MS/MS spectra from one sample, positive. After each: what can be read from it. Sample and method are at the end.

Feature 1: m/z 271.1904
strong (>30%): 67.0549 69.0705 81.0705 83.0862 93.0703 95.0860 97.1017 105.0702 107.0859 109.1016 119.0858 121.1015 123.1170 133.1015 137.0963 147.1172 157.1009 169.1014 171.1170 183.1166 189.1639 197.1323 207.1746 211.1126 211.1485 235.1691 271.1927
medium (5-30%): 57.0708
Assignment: C15H27O4+; most likely C15H26O4 as [M+H]+. No structure assigned. (p = 0.81). Eluted at 612 s.
Fragment ions: 57.0708 C4H9+ | 67.0549 C5H7+ | 69.0705 C5H9+ | 81.0705 C6H9+ (C9H18O4 lost) | 83.0862 C6H11+ (C9H16O4 lost) | 93.0703 C7H9+ (C8H18O4 lost) | 95.0860 C7H11+ (C8H16O4 lost) | 97.1017 C7H13+ (C8H14O4 lost) | 105.0702 C8H9+ (C7H18O4 lost) | 107.0859 C8H11+ (C7H16O4 lost) | 109.1016 C8H13+ (C7H14O4 lost) | 119.0858 C9H11+ (C6H16O4 lost) | 121.1015 C9H13+ (C6H14O4 lost) | 123.1170 C9H15+ (C6H12O4 lost) | 133.1015 C10H13+ (C5H14O4 lost) | 137.0963 C9H13O+ (C6H14O3 lost) | 147.1172 C11H15+ (C4H12O4 lost) | 157.1009 C12H13+ (C3H14O4 lost) | 169.1014 C13H13+ (C2H14O4 lost) | 171.1170 C13H15+ (C2H12O4 lost) | 183.1166 C14H15+ (CH12O4 lost) | 189.1639 C14H21+ (CH6O4 lost) | 207.1746 C14H23O+ (CH2O2 + H2O lost) | 235.1691 C15H23O2+ (2 H2O lost) | 271.1927 C15H27O4+ precursor

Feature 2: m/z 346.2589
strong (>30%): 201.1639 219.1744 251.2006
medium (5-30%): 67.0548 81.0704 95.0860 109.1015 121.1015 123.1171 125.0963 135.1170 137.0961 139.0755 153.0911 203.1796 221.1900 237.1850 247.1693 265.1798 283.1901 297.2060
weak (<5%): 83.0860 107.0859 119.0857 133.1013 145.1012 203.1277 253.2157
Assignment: The ion is C18H36NO5+. (p = 1.00). Eluted at 611 s.
Fragment ions: 67.0548 C5H7+ | 81.0704 C6H9+ | 83.0860 C6H11+ | 95.0860 C7H11+ | 107.0859 C8H11+ | 109.1015 C8H13+ | 119.0857 C9H11+ | 121.1015 C9H13+ | 123.1171 C9H15+ | 125.0963 C8H13O+ | 133.1013 C10H13+ | 135.1170 C10H15+ | 137.0961 C9H13O+ | 139.0755 C8H11O2+ | 145.1012 C11H13+ | 153.0911 C9H13O2+ (C9H23NO3 lost) | 201.1639 C15H21+ (C3H15NO5 lost) | 203.1277 C10H19O4+ (C8H17NO lost) | 203.1796 C15H23+ (C3H13NO5 lost) | 219.1744 C15H23O+ (C3H13NO4 lost) | 221.1900 C15H25O+ (C3H11NO4 lost) | 237.1850 C15H25O2+ (C3H11NO3 lost) | 247.1693 C16H23O2+ (C2H13NO3 lost) | 251.2006 C16H27O2+ (C2H9NO3 lost) | 265.1798 C16H25O3+ (C2H11NO2 lost) | 297.2060 C17H29O4+ (CH7NO lost)

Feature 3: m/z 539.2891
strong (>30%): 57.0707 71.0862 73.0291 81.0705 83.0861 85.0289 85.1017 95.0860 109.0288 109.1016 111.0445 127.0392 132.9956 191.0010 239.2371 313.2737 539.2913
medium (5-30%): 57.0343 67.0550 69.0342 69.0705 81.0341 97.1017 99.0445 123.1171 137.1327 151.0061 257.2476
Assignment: The ion is C25H47O10S+. Another ion of the same compound would help confirm this. (p = 0.93). Eluted at 609 s.
Fragment ions: 57.0343 C3H5O+ | 57.0707 C4H9+ | 67.0550 C5H7+ | 69.0342 C4H5O+ | 69.0705 C5H9+ | 71.0862 C5H11+ | 73.0291 C3H5O2+ | 81.0341 C5H5O+ | 81.0705 C6H9+ | 83.0861 C6H11+ | 85.0289 C4H5O2+ | 85.1017 C6H13+ | 95.0860 C7H11+ | 97.1017 C7H13+ | 99.0445 C5H7O2+ | 109.0288 C6H5O2+ | 109.1016 C8H13+ | 111.0445 C6H7O2+ | 123.1171 C9H15+ | 127.0392 C6H7O3+ | 132.9956 C4H5O3S+ | 137.1327 C10H17+ | 151.0061 C4H7O4S+ | 191.0010 C6H7O5S+ | 239.2371 C16H31O+ | 257.2476 C16H33O2+ | 313.2737 C19H37O3+ | 539.2913 C25H47O10S+ precursor

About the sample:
Source given for the study: dissolved organic matter
Mass spectrometer: Q Exactive Plus
Preparation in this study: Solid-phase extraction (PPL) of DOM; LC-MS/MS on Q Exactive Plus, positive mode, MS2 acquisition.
Material: dissolved organic matter, PPL extract
Study: NIOZ data for DOM interlaboratory study
Accession: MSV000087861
